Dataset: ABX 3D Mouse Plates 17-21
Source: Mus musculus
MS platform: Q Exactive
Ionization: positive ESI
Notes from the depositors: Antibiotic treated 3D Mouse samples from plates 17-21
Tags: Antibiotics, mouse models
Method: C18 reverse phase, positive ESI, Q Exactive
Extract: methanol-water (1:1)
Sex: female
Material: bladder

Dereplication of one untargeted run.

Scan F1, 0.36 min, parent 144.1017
58.0656: 29 [C3H8N+]
84.0809: 81 [C5H10N+]
84.9597: 144
85.0284: 578 [C4H5O2+]
98.0599: 161 [C5H8NO+]
99.0440: 32 [C5H7O2+]
122.0192: 139
126.9552: 55
130.9815: 63
144.1017: 999 [C7H14NO2+ (precursor)]
Interpretation: Ion formula C7H14NO2+; adduct and structure open.
Structure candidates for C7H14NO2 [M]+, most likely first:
- 4-(trimethylammonio)but-2-enoate, C[N+](C)(C)CC=CC(=O)O (0.20)
- other (0.80)

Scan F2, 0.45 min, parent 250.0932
136.0616: 999 [C5H6N5+]
250.0927: 182 [C10H12N5O3+ (precursor)]
Interpretation: Ion formula C10H12N5O3+; adduct and structure open.
Structure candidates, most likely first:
- Adenosine, Nc1ncnc2c1ncn2C1OC(CO)C(O)C1O as [M+H-H2O]+ (0.30)
- Nc1ncnc2c1ncn2C1OC(CO)=CC1O as [M+H]+ (0.07)
- 5-(6-aminopurin-9-yl)-3-hydroxyoxolane-2-carbaldehyde, Nc1ncnc2c1ncn2C1CC(O)C(C=O)O1 as [M+H]+ (0.05)
- other (0.58)

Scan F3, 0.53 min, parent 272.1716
60.0560: 67
70.0654: 503 [C4H8N+]
72.0112: 60
84.8840: 60
116.0702: 95 [C5H10NO2+]
140.0819: 69 [C6H10N3O+]
152.0707: 101 [C8H10NO2+]
175.1188: 966 [C6H15N4O2+]
257.3247: 75
272.1708: 999 [C11H22N5O3+ (precursor)]
Interpretation: Likely formula C11H21N5O3 ([M+H]+, ion C11H22N5O3+). Likely class: Carboxylic acids and derivatives.
Structure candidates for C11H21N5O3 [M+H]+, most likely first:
- NC(N)=NCCCC(N)C(=O)OC(=O)C1CCCN1 (0.17)
- NC(N)=NCCCC(N)C(=O)N1CCCC1C(=O)O (0.08)
- Prolylarginine, N=C(N)NCCCC(NC(=O)C1CCCN1)C(=O)O (0.03)
- other (0.72)

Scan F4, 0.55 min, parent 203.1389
60.0811: 142 [C3H10N+]
84.0809: 124 [C5H10N+]
85.0285: 576 [C4H5O2+]
86.0965: 616 [C5H12N+]
112.1119: 826 [C7H14N+]
116.0342: 149 [C4H6NO3+]
129.1385: 999 [C7H17N2+]
132.1018: 739 [C6H14NO2+]
145.0496: 63
157.1333: 66 [C8H17N2O+]
Interpretation: Likely formula C9H18N2O3 ([M+H]+, ion C9H19N2O3+). Likely class: Carboxylic acids and derivatives.
Structure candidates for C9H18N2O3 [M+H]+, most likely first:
- Ala-Leu, CC(C)CC(NC(=O)C(C)N)C(=O)O (0.18)
- Ala-Ile, CCC(C)C(NC(=O)C(C)N)C(=O)O (0.18)
- other (0.64)

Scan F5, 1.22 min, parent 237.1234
120.0806: 999 [C8H10N+]
213.9226: 105
Interpretation: Likely formula C12H16N2O3 ([M+H]+, ion C12H17N2O3+). Likely class: Carboxylic acids and derivatives.

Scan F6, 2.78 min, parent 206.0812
118.0649: 728 [C8H8N+ (piece *c1c[nH]c2ccccc12)]
130.0649: 459 [C9H8N+ indolylmethyl (quinolinium)]
132.0807: 164 [C9H10N+ (piece *Cc1c[nH]c2ccccc12)]
144.0808: 133 [C10H10N+]
146.0598: 468 [C9H8NO+]
160.0757: 793 [C10H10NO+]
170.0598: 524 [C11H8NO+]
188.0704: 999 [C11H10NO2+]
189.0745: 52
206.0810: 888 [C11H12NO3+ (precursor)]
Interpretation: Level 2: Indolelactic acid | C11H11NO3 | [M+H]+ | O=C(O)C(O)Cc1c[nH]c2ccccc12. Compound class: Indoles and derivatives.

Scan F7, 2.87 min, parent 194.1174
58.0655: 155 [C3H8N+]
71.9520: 51
107.0490: 26
111.9685: 86
112.9666: 70
129.9786: 46
130.9664: 95
135.0439: 652 [C8H7O2+]
148.9771: 145
194.1173: 999 [C11H16NO2+ (precursor)]
Interpretation: Ion formula C11H16NO2+; adduct and structure open.
Structure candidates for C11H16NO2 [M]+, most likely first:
- (4-carboxyphenyl)methyl-trimethylazanium, C[N+](C)(C)Cc1ccc(C(=O)O)cc1 (0.21)
- other (0.79)

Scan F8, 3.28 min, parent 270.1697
76.0395: 999 [C2H6NO2+]
93.0699: 308 [C7H9+]
107.0853: 183 [C8H11+]
133.1011: 194 [C10H13+]
135.1168: 674 [C10H15+]
149.1325: 320 [C11H17+]
153.1276: 340 [C10H17O+]
177.1272: 315 [C12H17O+]
252.1595: 258 [C14H22NO3+]
270.1702: 148 [C14H24NO4+ (precursor)]
Interpretation: Likely formula C14H23NO4 ([M+H]+, ion C14H24NO4+). Likely class: Carboxylic acids and derivatives.
Structure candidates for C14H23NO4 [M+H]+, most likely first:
- CCCCCC1C(=O)CCC1CC(=O)NCC(=O)O (in silico) (0.12)
- other (0.88)

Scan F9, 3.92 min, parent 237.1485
55.9349: 48
135.0804: 655 [C9H11O+]
177.1274: 127 [C12H17O+]
181.0858: 999 [C10H13O3+]
182.0894: 35
183.9121: 149
201.9233: 48
203.9381: 35
213.9227: 256
237.1482: 198 [C14H21O3+ (precursor)]
Interpretation: Ion formula C14H21O3+; adduct and structure open.

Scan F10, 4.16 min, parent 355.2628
81.0698: 80 [C6H9+]
93.0698: 114 [C7H9+]
121.1008: 78 [C9H13+]
133.1012: 104 [C10H13+]
145.1010: 91 [C11H13+]
147.1160: 114 [C11H15+]
159.1165: 136 [C12H15+]
161.1323: 235 [C12H17+]
185.1330: 74 [C14H17+]
355.2629: 999 [C24H35O2+ (precursor)]
Interpretation: Ion formula C24H35O2+; adduct and structure open. Likely class: Steroids and steroid derivatives.

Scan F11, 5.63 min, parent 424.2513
95.0854: 999 [C7H11+]
109.1013: 57 [C8H13+]
122.0270: 283 [C3H8NO2S+]
123.1171: 92 [C9H15+]
191.1065: 92 [C12H15O2+]
207.2114: 107 [C15H27+]
257.2274: 53
303.2311: 775 [C20H31O2+]
360.2363: 137 [C22H34NOS+]
424.2527: 54 [C23H38NO4S+ (precursor)]
Interpretation: Best ion formula, uncertain: C23H38NO4S+.

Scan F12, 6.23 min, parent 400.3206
57.0705: 48 [C4H9+]
71.0859: 47 [C5H11+]
81.0703: 52 [C6H9+]
93.0703: 99 [C7H9+]
95.0855: 100 [C7H11+]
108.0812: 230 [C7H10N+]
136.0760: 216 [C8H10NO+]
211.2240: 46
336.0788: 53
400.3214: 999 [C26H42NO2+ (precursor)]
Interpretation: Ion formula C26H42NO2+; adduct and structure open.
Structure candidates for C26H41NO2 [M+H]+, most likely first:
- N-(4-acetylphenyl)octadec-9-enamide, CCCCCCCCC=CCCCCCCCC(=O)Nc1ccc(C(C)=O)cc1 (0.24)
- other (0.76)

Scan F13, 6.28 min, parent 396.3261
71.0860: 68 [C5H11+]
93.0702: 53 [C7H9+]
95.0855: 49 [C7H11+]
105.0697: 51 [C8H9+]
110.0962: 201 [C7H12N+]
289.2516: 110 [C20H33O+]
396.3253: 999 [C27H42NO+ (precursor)]
Interpretation: Best ion formula, uncertain: C27H42NO+.

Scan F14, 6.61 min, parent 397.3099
57.0703: 196 [C4H9+]
71.0857: 190 [C5H11+]
81.0701: 208 [C6H9+]
95.0854: 211 [C7H11+]
145.1008: 330 [C11H13+]
239.1789: 204 [C18H23+]
351.3052: 345 [C26H39+]
369.3158: 695 [C26H41O+]
379.2990: 303 [C27H39O+]
397.3091: 999 [C27H41O2+ (precursor)]
Interpretation: Ion formula C27H41O2+; adduct and structure open. Likely class: Steroids and steroid derivatives.

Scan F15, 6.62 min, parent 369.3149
95.0852: 62 [C7H11+]
145.1009: 76 [C11H13+]
163.1113: 50 [C11H15O+]
197.1328: 54 [C15H17+]
229.1581: 42 [C16H21O+]
238.1713: 53 [C18H22+•]
239.1791: 125 [C18H23+]
281.9656: 40
351.3033: 292 [C26H39+]
369.3149: 999 [C26H41O+ (precursor)]
Interpretation: Ion formula C26H41O+; adduct and structure open.

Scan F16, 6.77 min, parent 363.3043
97.1011: 34 [C7H13+]
157.1011: 227 [C12H13+]
185.1320: 30 [C14H17+]
195.1167: 129 [C15H15+]
209.1326: 120 [C16H17+]
211.1478: 62 [C16H19+]
223.1474: 136 [C17H19+]
250.1713: 32 [C19H22+•]
251.1793: 66 [C19H23+]
363.3040: 999 [C27H39+ (precursor)]
Interpretation: Ion formula C27H39+; adduct and structure open.

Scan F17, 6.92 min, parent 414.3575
60.0812: 134 [C3H10N+]
85.0284: 999 [C4H5O2+]
89.0597: 33
355.2864: 66
414.3581: 299 [C24H48NO4+ (precursor)]
Interpretation: Ion formula C24H48NO4+; adduct and structure open. Likely class: Fatty Acyls.

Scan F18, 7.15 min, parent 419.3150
93.0699: 72 [C7H9+]
95.0852: 85 [C7H11+]
135.1158: 73 [C10H15+]
184.0737: 74 [C9H12O4+•]
261.2204: 80 [C18H29O+]
359.2947: 112 [C24H39O2+]
365.2848: 105
383.2935: 341 [C26H39O2+]
401.3053: 525 [C26H41O3+]
419.3171: 999 [C26H43O4+ (precursor)]
Interpretation: Level 4: C26H43O4+.

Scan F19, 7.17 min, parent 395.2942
81.0701: 85 [C6H9+]
95.0857: 79 [C7H11+]
173.0966: 252 [C12H13O+]
175.1124: 206 [C12H15O+]
187.1111: 122 [C13H15O+]
239.1434: 229 [C17H19O+]
265.1592: 85 [C19H21O+]
351.2673: 818 [C25H35O+]
377.2833: 410 [C27H37O+]
395.2931: 999 [C27H39O2+ (precursor)]
Interpretation: Ion formula C27H39O2+; adduct and structure open.
Structure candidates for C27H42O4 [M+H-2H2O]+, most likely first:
- CC(C)CCCC(C)C1CCC2(O)C3=CC(=O)C4(O)CC(O)CCC4(C)C3=CCC12C (in silico) (0.07)
- CC(C)CCCC(C)C1C=CC2C3=CC(=O)C4(O)CC(O)CCC4(C)C3(O)CCC21C (in silico) (0.03)
- other (0.90)

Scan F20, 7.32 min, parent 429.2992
57.0703: 157 [C4H9+]
60.0812: 108
69.0702: 111 [C5H9+]
81.0700: 999 [C6H9+]
85.0284: 966 [C4H5O2+]
95.0852: 109 [C7H11+]
161.0960: 137 [C11H13O+]
163.0759: 161 [C10H11O2+]
411.2894: 122 [C27H39O3+]
429.2988: 227 [C27H41O4+ (precursor)]
Interpretation: Ion formula C27H41O4+; adduct and structure open.

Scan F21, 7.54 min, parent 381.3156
69.0701: 84 [C5H9+]
81.0700: 140 [C6H9+]
95.0856: 156 [C7H11+]
107.0855: 81 [C8H11+]
145.1012: 139 [C11H13+]
157.1012: 153 [C12H13+]
209.1321: 169 [C16H17+]
269.1887: 79
363.3047: 373 [C27H39+]
381.3150: 999 [C27H41O+ (precursor)]
Interpretation: Ion formula C27H41O+; adduct and structure open. Likely class: Steroids and steroid derivatives.
Structure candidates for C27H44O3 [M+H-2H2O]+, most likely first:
- 1alpha,25-Dihydroxy-previtamin D3, CC1=C(C=CC2=CCCC3(C)C2CCC3C(C)CCCC(C)(C)O)CC(O)CC1O (0.06)
- CC(CCCC(C)(C)O)C1CCC2C3=CC=C4CC(O)CC(O)C4(C)C3CCC21C (0.05)
- other (0.89)

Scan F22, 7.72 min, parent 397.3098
69.0703: 217 [C5H9+]
81.0704: 240 [C6H9+]
95.0857: 251 [C7H11+]
107.0857: 190 [C8H11+]
145.1020: 174 [C11H13+]
173.0963: 431 [C12H13O+]
175.1118: 179 [C12H15O+]
191.1061: 582 [C12H15O2+]
379.2990: 385 [C27H39O+]
397.3091: 999 [C27H41O2+ (precursor)]
Interpretation: Ion formula C27H41O2+; adduct and structure open. Likely class: Steroids and steroid derivatives.

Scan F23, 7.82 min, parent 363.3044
157.1015: 247 [C12H13+]
195.1162: 129 [C15H15+]
197.1319: 37 [C15H17+]
209.1324: 153 [C16H17+]
211.1479: 106 [C16H19+]
223.1480: 150 [C17H19+]
237.1649: 39
250.1716: 89 [C19H22+•]
251.1801: 41 [C19H23+]
363.3044: 999 [C27H39+ (precursor)]
Interpretation: Ion formula C27H39+; adduct and structure open.

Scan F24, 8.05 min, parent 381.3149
197.1323: 214 [C15H17+]
209.1324: 528 [C16H17+]
215.1427: 304 [C15H19O+]
223.1480: 221 [C17H19+]
227.1429: 999 [C16H19O+]
237.1634: 201 [C18H21+]
241.1584: 302 [C17H21O+]
251.1791: 237 [C19H23+]
363.3042: 752 [C27H39+]
381.3147: 412 [C27H41O+ (precursor)]
Interpretation: Ion formula C27H41O+; adduct and structure open.
